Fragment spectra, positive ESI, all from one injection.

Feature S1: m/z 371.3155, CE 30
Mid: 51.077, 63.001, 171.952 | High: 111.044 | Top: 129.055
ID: Assigned ions: 129.055 C6H9O3+, 111.044 C6H7O2+. The ion is C22H43O4+. Observed at 1554 s.

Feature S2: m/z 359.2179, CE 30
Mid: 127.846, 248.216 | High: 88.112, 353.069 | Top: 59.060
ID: The ion is C17H31N2O6+. Another ion of the same compound would help confirm this. Observed at 1587 s.

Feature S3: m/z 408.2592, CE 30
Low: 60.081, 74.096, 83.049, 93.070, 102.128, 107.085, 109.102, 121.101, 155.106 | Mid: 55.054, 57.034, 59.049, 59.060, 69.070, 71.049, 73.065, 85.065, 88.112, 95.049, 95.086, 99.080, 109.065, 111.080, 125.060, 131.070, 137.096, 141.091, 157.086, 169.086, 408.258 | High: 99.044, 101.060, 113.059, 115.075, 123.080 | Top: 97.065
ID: Peaks explained: 99.044 C5H7O2+, 97.065 C6H9O+. The ion is C19H38NO8+. Observed at 1611 s.

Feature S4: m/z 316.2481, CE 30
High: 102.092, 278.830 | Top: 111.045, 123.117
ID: Fragment formulas: 123.117 C9H15+, 111.045 C6H7O2+, 102.092 C5H12NO+. The ion is C17H34NO4+. Observed at 1620 s.
Structure candidates for C17H34NO4 [M]+, most likely first: 0.26 COC(=O)CCCCCCCCC(O)C[N+]1(C)CCOCC1; 0.74 none of these

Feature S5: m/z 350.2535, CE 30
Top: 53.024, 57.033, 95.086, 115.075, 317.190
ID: Fragments: 115.075 C6H11O2+, 95.086 C7H11+, 57.033 C3H5O+. The ion is C17H36NO6+. Observed at 1621 s.

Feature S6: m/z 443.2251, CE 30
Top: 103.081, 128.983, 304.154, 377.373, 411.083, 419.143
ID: Not annotated. Observed at 1621 s.

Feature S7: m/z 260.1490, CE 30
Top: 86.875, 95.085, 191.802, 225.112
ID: Fragment formulas: 225.112 C12H17O4+, 95.085 C7H11+. The ion is C12H22NO5+. Observed at 1659 s.

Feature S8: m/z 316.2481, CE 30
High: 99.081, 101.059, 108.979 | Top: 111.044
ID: Fragment formulas: 111.044 C6H7O2+, 101.059 C5H9O2+, 99.081 C6H11O+. The ion is C17H34NO4+. Observed at 1674 s.

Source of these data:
Organism or sample type: Caenorhabditis elegans
Acquired on: Thermo Orbitrap ID-X Tribrid
Method: positive mode lipidomics, C18
Material: whole worms (day 1 adults)
Time: day 1 adult
Genotype: osm-8(dr170) mutant
Medium: NGM plates with OP50, 51 mM NaCl
Run details: sample source: C.Elegans tissue
Study: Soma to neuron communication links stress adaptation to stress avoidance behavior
